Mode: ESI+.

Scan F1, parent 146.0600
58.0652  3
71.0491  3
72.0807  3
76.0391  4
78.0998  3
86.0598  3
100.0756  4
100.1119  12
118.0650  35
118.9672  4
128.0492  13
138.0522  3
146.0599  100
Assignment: Main product ions: 128.0492 C9H6N+, 118.0650 C8H8N+. Composition C9H8NO+; not identified further. Estimated probability 1.00. RT 152 s.

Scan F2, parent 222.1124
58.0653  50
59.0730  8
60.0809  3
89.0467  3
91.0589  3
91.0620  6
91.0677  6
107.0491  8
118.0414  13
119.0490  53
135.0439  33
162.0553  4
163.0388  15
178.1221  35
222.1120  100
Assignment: Fragments: 119.0490 C8H7O+, 58.0653 C3H8N+. Composition C12H16NO3+; not identified further. Estimated probability 1.00. RT 155 s.

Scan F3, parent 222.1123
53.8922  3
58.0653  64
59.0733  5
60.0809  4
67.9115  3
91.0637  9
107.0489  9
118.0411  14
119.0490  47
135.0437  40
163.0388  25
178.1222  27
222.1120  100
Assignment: Assigned ions: 135.0437 C8H7O2+, 119.0490 C8H7O+, 58.0653 C3H8N+. Composition C12H16NO3+; not identified further. Estimated probability 1.00. RT 151 s.

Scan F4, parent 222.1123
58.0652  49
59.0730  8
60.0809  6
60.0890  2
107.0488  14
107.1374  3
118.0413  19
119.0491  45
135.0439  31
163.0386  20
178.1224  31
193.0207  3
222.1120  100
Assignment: Composition C12H16NO3+; not identified further. Estimated probability 1.00. RT 158 s.

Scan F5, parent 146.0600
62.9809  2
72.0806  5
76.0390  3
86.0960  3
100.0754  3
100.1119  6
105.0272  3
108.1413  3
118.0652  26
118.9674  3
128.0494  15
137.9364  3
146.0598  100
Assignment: Fragments: 128.0494 C9H6N+, 118.0652 C8H8N+. Composition C9H8NO+; not identified further. Estimated probability 1.00. RT 145 s.

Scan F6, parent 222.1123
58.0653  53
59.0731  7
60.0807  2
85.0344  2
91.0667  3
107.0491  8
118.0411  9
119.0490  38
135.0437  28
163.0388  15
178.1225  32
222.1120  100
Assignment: Peaks explained: 178.1225 C11H16NO+, 163.0388 C9H7O3+, 135.0437 C8H7O2+, 119.0490 C8H7O+, 107.0491 C7H7O+, 58.0653 C3H8N+. Composition C12H16NO3+; not identified further. Estimated probability 1.00. RT 144 s.

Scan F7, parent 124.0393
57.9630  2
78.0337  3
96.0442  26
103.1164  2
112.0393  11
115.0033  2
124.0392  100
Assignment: Peaks explained: 96.0442 C5H6NO+, 78.0337 C5H4N+. Composition C6H6NO2+; not identified further. Estimated probability 1.00. RT 157 s.

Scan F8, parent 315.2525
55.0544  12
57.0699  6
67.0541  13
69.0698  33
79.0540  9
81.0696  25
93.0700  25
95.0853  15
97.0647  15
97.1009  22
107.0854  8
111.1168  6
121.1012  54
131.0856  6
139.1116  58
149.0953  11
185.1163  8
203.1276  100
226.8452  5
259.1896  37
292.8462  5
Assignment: The precursor loses C4H8 (butene) to 259.1896. C18H34O4, seen as [M+H]+. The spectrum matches Dibutyl sebacate, C(CC)COC(=O)CCCCCCCCC(=O)OCCCC (MSI level 2). Stereochemistry is not determined. (Fatty Acyls). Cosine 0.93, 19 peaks. RT 159 s.

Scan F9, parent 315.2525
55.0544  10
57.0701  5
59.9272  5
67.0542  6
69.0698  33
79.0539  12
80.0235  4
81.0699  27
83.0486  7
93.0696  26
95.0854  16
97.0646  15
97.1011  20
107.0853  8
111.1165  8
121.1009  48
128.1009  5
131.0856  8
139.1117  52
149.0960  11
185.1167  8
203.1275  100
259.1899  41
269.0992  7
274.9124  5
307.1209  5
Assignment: Assigned ions: 203.1275 C10H19O4+, 139.1117 C9H15O+. [M+H]+, C18H34O4, CCCCOC(=O)CCCCCCCCC(=O)OCCCC, Dibutyl sebacate [level 2] Regioisomers cannot be ruled out by MS2. Compound class: Lipids and lipid-like molecules > Fatty Acyls. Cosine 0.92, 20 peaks. RT 152 s.

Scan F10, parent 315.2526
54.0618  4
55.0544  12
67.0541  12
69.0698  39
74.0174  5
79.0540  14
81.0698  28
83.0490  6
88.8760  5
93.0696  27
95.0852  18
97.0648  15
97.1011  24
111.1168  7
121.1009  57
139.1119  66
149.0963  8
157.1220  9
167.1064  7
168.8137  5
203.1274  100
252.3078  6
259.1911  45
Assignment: Assigned ions: 203.1274 C10H19O4+, 139.1119 C9H15O+, 121.1009 C9H13+, 69.0698 C5H9+. Putatively Dibutyl sebacate (C18H34O4, [M+H]+): CCCCOC(=O)CCCCCCCCC(=O)OCCCC. (Fatty Acyls). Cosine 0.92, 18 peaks. RT 149 s.

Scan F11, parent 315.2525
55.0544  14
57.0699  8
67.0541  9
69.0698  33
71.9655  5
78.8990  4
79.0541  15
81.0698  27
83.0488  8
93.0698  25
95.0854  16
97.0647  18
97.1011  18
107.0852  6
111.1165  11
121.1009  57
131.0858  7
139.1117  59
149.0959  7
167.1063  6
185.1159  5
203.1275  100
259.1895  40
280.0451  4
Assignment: Peaks explained: 203.1275 C10H19O4+, 139.1117 C9H15O+. [M+H]+, C18H34O4, O=C(CCCCCCCCC(=O)OCCCC)OCCCC, Dibutyl sebacate [level 2]. Belongs to Lipids and lipid-like molecules / Fatty Acyls. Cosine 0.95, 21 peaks. RT 156 s.

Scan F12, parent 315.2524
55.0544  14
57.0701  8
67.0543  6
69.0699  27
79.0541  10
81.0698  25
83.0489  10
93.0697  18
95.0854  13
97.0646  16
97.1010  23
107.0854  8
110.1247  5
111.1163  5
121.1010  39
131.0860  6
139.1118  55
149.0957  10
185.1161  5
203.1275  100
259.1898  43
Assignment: Fragment formulas: 259.1898 C14H27O4+, 203.1275 C10H19O4+, 139.1118 C9H15O+, 121.1010 C9H13+, 81.0698 C6H9+, 69.0699 C5H9+. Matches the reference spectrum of Dibutyl sebacate. Formula C18H34O4, ion [M+H]+, structure CCCCOC(=O)CCCCCCCCC(=O)OCCCC. No standard was run, so an isomer is possible. Compound class: Fatty Acyls. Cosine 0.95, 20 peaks. RT 145 s.

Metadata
Acquired on: Q Exactive
Run type: blank
Dataset: BAAT knockout mouse metabolome
Repository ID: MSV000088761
